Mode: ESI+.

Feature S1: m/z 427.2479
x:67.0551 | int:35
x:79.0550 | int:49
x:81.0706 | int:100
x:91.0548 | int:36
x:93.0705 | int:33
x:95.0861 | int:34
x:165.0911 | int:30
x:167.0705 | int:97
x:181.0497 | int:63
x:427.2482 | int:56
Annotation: Ion formula C26H35O5+; adduct and structure open. Estimated probability 0.95. Collision energy 27.5.

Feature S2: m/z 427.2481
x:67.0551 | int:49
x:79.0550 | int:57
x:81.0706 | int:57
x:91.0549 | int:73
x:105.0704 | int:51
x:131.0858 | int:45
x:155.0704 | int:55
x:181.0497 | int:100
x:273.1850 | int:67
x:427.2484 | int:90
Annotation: Main product ions: 181.0497 C9H9O4+, 91.0549 C7H7+. Ion formula C26H35O5+; adduct and structure open. Class: Organooxygen compounds. Estimated probability 0.97. Collision energy 27.5.

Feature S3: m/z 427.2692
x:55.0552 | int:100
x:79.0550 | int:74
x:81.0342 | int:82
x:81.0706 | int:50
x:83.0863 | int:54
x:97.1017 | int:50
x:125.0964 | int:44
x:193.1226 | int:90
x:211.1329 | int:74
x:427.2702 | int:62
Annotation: Peaks explained: 193.1226 C12H17O2+, 81.0342 C5H5O+, 55.0552 C4H7+. Ion formula C23H39O7+; adduct and structure open. Estimated probability 0.95. Collision energy 27.5.

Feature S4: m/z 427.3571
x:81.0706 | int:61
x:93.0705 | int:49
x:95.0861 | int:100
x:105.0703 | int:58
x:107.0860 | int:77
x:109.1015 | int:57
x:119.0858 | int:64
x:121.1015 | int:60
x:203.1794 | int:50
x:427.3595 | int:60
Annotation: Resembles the [M+H-H2O]+ spectrum of Dipterocarpol (CC(C)=CCCC(C)(O)C1CCC2(C)C1CCC1C3(C)CCC(=O)C(C)(C)C3CCC12C, m/z 425.3778); the precursor differs by +O -CH2. Ion formula C29H47O2+. The scaffold is a hypothesis. Collision energy 27.5.

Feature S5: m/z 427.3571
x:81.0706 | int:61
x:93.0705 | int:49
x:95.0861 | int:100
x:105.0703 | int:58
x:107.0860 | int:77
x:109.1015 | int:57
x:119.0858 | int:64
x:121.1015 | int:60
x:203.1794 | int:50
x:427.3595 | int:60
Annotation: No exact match. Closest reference: Dipterocarpol, CC(C)=CCCC(C)(O)C1CCC2(C)C1CCC1C3(C)CCC(=O)C(C)(C)C3CCC12C ([M+H-H2O]+ 425.3778), shifted by +1.9793 (+O -CH2). That gives C29H47O2+. The formula is firmer than the structure. Collision energy 27.5.

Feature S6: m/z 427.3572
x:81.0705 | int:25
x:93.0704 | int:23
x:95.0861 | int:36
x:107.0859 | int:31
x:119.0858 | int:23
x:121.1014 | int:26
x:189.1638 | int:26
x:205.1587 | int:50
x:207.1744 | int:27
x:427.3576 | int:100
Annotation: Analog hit: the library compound | CC(=CCCC(C)C1CCC2(C)C3=CCC4C(C)(C)C(=O)CCC4(C)C3CCC12C)C(=O)O | [M+H]+ | delta -27.9949 | -CO. Formula C29H46O2, [M+H]+. The scaffold is a hypothesis. Collision energy 27.5.

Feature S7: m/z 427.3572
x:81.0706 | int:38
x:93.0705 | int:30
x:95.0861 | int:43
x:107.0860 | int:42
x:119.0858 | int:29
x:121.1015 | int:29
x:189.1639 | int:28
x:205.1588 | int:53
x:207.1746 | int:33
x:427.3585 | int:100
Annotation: Ion formula C29H47O2+; adduct and structure open. Class: Prenol lipids. Estimated probability 1.00. Collision energy 27.5.

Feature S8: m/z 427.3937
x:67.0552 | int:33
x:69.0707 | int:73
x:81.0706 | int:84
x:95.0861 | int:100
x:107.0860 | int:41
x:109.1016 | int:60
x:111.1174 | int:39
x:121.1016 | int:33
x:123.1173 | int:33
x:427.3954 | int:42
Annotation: Likely formula C30H50O ([M+H]+, ion C30H51O+). Class: Prenol lipids. Estimated probability 0.93. Collision energy 27.5.
Possible structures for C30H50O [M+H]+ (probability): 0.48 Friedelin, CC1C(=O)CCC2C1(C)CCC1C2(C)CCC2(C)C3CC(C)(C)CCC3(C)CCC12C | 0.08 Germanicol, CC1(C)C=C2C3CCC4C5(C)CCC(O)C(C)(C)C5CCC4(C)C3(C)CCC2(C)CC1 | 0.05 CC1C(=O)CCC2C1(C)CCC1(C)C3(C)CCC4(C)CCC(C)(C)CC4C3CCC21C | 0.03 CC1CC(C)(C)CC2C1CCC1(C)C3CCC4(C)C(C)C(=O)CCC4C3(C)CCC21C | 0.36 none of these

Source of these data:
Species named by the depositors: Syzygium hancei
Mass spectrometer: Q Exactive
Project: Reference metabolome of Syzygium hancei, several tissues, redundant spectra removed
